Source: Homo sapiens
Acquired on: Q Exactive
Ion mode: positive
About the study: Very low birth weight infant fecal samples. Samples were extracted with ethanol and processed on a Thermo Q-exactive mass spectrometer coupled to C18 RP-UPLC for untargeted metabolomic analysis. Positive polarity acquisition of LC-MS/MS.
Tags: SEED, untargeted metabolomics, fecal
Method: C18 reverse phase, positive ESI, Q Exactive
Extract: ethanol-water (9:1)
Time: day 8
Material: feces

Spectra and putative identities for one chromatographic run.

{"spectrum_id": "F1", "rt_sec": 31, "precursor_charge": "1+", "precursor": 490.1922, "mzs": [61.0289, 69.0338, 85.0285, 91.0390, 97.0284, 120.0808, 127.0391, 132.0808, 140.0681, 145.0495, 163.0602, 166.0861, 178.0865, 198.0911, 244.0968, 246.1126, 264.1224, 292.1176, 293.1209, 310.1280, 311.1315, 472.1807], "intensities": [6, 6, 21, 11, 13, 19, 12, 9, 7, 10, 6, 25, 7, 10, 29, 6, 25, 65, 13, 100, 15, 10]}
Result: Ion C21H32NO12+, likely [M+H]+ of C21H31NO12; structure open.
Peak formulas, by exact mass: 472.1807 C21H30NO11+ loss of H2O | 310.1280 C15H20NO6+ | 292.1176 C15H18NO5+ | 264.1224 C14H18NO4+ | 246.1126 C14H16NO3+ | 244.0968 C14H14NO3+ | 198.0911 C13H12NO+ | 178.0865 C10H12NO2+ | 166.0861 C9H12NO2+ | 163.0602 C6H11O5+ | 145.0495 C6H9O4+ | 132.0808 C9H10N+ | 127.0391 C6H7O3+ | 120.0808 C8H10N+ | 97.0284 C5H5O2+ | 91.0390 C3H7O3+ | 85.0285 C4H5O2+ | 69.0338 C4H5O+ | 61.0289 C2H5O2+
Ranked candidates for C21H31NO12 [M+H]+: 0.24 O=C(O)C(Cc1ccccc1)NCC1(O)OCC(O)C(OC2OC(CO)C(O)C(O)C2O)C1O | 0.06 O=C(O)C(Cc1ccccc1)NCC1(O)OC(CO)C(OC2OC(CO)C(O)C(O)C2O)C1O (in silico) | 0.70 not listed

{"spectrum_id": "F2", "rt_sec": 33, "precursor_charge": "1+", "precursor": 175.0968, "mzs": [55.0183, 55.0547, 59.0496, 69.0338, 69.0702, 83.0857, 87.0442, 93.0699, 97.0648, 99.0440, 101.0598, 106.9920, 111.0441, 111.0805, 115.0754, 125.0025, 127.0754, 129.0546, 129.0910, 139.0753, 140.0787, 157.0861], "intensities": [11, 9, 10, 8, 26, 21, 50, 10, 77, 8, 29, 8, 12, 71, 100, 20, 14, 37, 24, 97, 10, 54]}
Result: Ion C8H15O4+, likely [M+H]+ of C8H14O4; structure open.
Peak formulas, by exact mass: 157.0861 C8H13O3+ loss of H2O | 139.0753 C8H11O2+ loss of 2 H2O | 129.0910 C7H13O2+ loss of CH2O2 | 129.0546 C6H9O3+ loss of C2H6O | 127.0754 C7H11O2+ loss of CH4O2 | 115.0754 C6H11O2+ loss of C2H4O2 | 111.0805 C7H11O+ loss of CH2O2 + H2O | 111.0441 C6H7O2+ loss of C2H8O2 | 101.0598 C5H9O2+ loss of C3H6O2 | 99.0440 C5H7O2+ loss of C3H8O2 | 97.0648 C6H9O+ loss of C2H6O3 | 93.0699 C7H9+ loss of CH6O4 | 87.0442 C4H7O2+ loss of C4H8O2 | 83.0857 C6H11+ loss of C2H4O4 | 69.0702 C5H9+ | 69.0338 C4H5O+ | 59.0496 C3H7O+ | 55.0547 C4H7+ | 55.0183 C3H3O+

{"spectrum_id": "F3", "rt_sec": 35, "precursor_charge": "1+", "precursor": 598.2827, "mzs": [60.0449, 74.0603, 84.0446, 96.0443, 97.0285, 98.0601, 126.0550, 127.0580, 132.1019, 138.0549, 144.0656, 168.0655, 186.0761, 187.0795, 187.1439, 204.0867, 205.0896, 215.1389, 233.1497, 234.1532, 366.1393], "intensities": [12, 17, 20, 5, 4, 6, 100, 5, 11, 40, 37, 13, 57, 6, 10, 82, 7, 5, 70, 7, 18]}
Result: Ion C24H44N3O14+, likely [M+H]+ of C24H43N3O14; structure open. Class: Organooxygen compounds.
Peak formulas, by exact mass: 366.1393 C14H24NO10+ | 233.1497 C10H21N2O4+ | 215.1389 C10H19N2O3+ | 204.0867 C8H14NO5+ | 187.1439 C9H19N2O2+ | 186.0761 C8H12NO4+ | 168.0655 C8H10NO3+ | 144.0656 C6H10NO3+ | 138.0549 C7H8NO2+ | 132.1019 C6H14NO2+ | 126.0550 C6H8NO2+ | 98.0601 C5H8NO+ | 97.0285 C5H5O2+ | 96.0443 C5H6NO+ | 84.0446 C4H6NO+ | 74.0603 C3H8NO+ | 60.0449 C2H6NO+
Ranked candidates for C24H43N3O14 [M+H]+: 0.08 CCC(C)C(NC(=O)C(N)C(C)OC1OC(CO)C(O)C(OC2OC(CO)C(O)C(O)C2O)C1NC(C)=O)C(=O)O (in silico) | 0.04 CC(=O)NC1C(OC(C)C(N)C(=O)NC(CC(C)C)C(=O)O)OC(CO)C(O)C1OC1OC(CO)C(O)C(O)C1O (in silico) | 0.88 not listed

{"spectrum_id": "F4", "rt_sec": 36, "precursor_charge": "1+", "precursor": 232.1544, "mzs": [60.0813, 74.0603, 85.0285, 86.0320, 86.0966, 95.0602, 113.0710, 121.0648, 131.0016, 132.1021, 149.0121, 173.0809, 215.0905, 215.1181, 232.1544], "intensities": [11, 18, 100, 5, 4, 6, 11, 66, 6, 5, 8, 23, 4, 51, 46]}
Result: [M+H]+ of CAR 4:0, C11H21NO4 (rule-based lipid annotation). The spectrum gives chain length, not branching or attachment site.
Peak formulas, by exact mass: 232.1544 C11H22NO4+ (precursor) | 173.0809 C8H13O4+ loss of C3H9N | 132.1021 C6H14NO2+ | 121.0648 C8H9O+ | 86.0966 C5H12N+ | 85.0285 C4H5O2+ | 74.0603 C3H8NO+ | 60.0813 C3H10N+

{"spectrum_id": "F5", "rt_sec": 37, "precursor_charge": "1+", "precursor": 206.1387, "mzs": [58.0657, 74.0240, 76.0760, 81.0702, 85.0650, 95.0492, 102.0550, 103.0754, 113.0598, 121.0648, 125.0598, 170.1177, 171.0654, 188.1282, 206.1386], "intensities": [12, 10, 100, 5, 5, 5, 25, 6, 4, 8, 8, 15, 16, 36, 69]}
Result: C9H19NO4, [M+H]+: Dexpanthenol or an isomer (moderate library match). CC(C)(CO)C(O)C(=O)NCCCO.
Peak formulas, by exact mass: 206.1386 C9H20NO4+ (precursor) | 188.1282 C9H18NO3+ loss of H2O | 170.1177 C9H16NO2+ loss of 2 H2O | 113.0598 C6H9O2+ loss of C3H11NO2 | 103.0754 C5H11O2+ | 102.0550 C4H8NO2+ | 95.0492 C6H7O+ | 85.0650 C5H9O+ | 76.0760 C3H10NO+ | 74.0240 C2H4NO2+ | 58.0657 C3H8N+
